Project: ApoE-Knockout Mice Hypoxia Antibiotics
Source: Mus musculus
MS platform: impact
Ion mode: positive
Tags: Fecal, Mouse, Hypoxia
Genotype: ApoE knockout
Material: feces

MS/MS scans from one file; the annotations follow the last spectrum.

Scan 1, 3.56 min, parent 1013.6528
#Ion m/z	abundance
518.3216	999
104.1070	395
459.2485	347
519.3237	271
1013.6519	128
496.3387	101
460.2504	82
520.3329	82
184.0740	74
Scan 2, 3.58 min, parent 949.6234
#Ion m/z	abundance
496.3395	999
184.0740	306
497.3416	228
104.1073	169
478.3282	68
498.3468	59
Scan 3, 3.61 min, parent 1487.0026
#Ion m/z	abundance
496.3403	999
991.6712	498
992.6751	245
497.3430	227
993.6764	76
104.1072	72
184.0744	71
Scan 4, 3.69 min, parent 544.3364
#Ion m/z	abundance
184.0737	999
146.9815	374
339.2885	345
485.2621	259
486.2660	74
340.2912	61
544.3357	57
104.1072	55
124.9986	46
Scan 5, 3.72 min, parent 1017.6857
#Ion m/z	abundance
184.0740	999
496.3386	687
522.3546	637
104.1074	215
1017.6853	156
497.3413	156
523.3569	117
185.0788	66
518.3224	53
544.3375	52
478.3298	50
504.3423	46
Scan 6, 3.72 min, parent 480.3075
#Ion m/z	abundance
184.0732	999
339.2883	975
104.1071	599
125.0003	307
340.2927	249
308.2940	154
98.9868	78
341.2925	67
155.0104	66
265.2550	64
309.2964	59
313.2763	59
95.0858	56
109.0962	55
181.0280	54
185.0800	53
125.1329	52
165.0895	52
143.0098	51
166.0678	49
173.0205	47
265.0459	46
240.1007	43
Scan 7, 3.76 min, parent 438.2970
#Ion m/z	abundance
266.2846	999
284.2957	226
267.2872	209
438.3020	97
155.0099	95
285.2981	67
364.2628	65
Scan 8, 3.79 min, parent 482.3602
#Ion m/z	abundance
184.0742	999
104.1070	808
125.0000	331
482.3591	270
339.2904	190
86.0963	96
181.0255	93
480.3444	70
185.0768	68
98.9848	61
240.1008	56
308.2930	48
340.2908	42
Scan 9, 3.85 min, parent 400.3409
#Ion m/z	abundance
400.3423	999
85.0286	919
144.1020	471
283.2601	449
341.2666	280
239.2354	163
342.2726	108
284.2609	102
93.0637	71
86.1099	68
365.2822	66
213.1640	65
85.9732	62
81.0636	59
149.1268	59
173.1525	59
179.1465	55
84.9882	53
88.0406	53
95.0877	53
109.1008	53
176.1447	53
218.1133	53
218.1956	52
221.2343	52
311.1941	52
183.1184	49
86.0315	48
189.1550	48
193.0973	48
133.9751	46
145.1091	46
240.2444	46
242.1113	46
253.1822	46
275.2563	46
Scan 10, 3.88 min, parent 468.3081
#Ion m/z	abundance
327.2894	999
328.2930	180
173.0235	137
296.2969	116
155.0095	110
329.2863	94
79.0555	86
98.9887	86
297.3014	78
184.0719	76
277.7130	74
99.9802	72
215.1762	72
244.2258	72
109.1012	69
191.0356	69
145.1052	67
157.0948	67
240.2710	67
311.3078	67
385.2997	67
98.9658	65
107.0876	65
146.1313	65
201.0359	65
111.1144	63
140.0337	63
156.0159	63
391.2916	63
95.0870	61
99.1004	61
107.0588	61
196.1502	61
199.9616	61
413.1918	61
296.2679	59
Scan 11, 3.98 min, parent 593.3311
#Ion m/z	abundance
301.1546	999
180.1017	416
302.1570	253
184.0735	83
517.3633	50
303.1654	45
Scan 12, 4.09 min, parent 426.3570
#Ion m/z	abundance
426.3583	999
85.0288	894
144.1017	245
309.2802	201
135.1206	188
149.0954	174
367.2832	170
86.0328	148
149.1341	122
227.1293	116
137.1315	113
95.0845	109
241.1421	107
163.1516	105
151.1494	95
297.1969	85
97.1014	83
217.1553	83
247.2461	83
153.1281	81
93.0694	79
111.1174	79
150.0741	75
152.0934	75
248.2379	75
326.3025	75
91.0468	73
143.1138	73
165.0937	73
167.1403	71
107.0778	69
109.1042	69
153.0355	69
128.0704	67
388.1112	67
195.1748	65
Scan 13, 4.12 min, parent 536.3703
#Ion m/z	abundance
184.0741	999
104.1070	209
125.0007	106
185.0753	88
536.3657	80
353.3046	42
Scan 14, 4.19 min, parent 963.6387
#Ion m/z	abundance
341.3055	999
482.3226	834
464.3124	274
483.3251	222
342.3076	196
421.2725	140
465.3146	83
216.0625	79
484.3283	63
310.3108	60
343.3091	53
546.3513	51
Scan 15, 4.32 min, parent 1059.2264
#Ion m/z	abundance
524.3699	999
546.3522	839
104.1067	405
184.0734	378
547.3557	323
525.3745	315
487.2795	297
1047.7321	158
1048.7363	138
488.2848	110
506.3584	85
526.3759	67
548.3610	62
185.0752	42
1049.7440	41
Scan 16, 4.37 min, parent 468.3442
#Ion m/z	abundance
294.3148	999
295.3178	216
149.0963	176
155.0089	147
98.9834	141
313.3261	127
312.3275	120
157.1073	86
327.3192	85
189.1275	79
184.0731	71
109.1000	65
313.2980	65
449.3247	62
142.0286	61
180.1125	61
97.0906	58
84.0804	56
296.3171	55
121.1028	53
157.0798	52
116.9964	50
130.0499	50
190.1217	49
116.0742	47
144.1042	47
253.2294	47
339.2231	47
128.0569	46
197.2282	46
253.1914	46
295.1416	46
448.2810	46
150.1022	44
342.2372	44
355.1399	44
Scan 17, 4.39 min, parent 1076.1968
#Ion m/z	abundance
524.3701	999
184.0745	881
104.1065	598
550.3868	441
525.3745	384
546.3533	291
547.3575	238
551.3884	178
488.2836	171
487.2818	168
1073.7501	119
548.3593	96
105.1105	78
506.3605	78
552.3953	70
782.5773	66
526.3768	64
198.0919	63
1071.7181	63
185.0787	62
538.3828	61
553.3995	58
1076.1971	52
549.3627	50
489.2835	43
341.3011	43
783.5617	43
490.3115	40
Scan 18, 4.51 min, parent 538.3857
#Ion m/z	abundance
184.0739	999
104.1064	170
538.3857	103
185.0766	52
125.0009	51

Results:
1 (1013.6528): Composition C48H100N2NaO14P2+; not identified further. Likely class: Glycerophospholipids.
2 (949.6234): Unassigned.
3 (1487.0026): Not annotated.
4 (544.3364): Main product ions: 485.2621 C23H43NaO7P+, 146.9815 C2H5NaO4P+, 104.1072 C5H14NO+. Composition C26H52NNaO7P+; not identified further. Likely class: Glycerophospholipids. Estimated probability 0.95.
5 (1017.6857): No confident match or formula.
6 (480.3075): Composition C23H47NO7P+; not identified further. Likely class: Glycerophospholipids.
7 (438.2970): C21H44NO6P, [M+H]+: LPE O-16:1 or an isomer (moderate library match). (ether lysophosphatidylethanolamine)
8 (482.3602): Fragment formulas: 184.0742 C5H15NO4P+, 125.0000 C2H6O4P+, 104.1070 C5H14NO+. Level 3: C24H52NO6P | [M+H]+ | LPC O-16:0 or isomer. Class: ether lysophosphatidylcholine.
9 (400.3409): Level 3: CAR 16:0 | C23H45NO4 | [M+H]+.
10 (468.3081): Fragments: 327.2894 C20H39O3+, 244.2258 C14H30NO2+, 155.0095 C3H8O5P+, 109.1012 C8H13+. Composition C22H47NO7P+; not identified further. Likely class: Glycerophospholipids. Estimated probability 0.99.
11 (593.3311): Assigned ions: 303.1654 C12H23N4O5+, 301.1546 C17H21N2O3+, 180.1017 C10H14NO2+. Ion C33H45N4O6+, likely [M+H]+ of C33H44N4O6; structure open. Likely class: Tetrapyrroles and derivatives. Estimated probability 0.94.
Possible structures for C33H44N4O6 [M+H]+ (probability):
Urobilinogen, CCC1=C(C)C(Cc2[nH]c(Cc3[nH]c(CC4NC(=O)C(C)=C4CC)c(C)c3CCC(=O)O)c(CCC(=O)O)c2C)NC1=O (0.45)
none of these (0.55)
12 (426.3570): Lipid: CAR 18:1 (C25H47NO4, [M+H]+).
13 (536.3703): Level 3: LPC 19:1 | C27H54NO7P | [M+H]+.
14 (963.6387): Composition C46H97N2O14P2+; not identified further. Likely class: Glycerophospholipids.
15 (1059.2264): Unassigned.
16 (468.3442): Composition C23H51NO6P+; not identified further.
17 (1076.1968): No confident match or formula.
18 (538.3857): lysophosphatidylcholine; LPC 19:0; C27H56NO7P; [M+H]+.
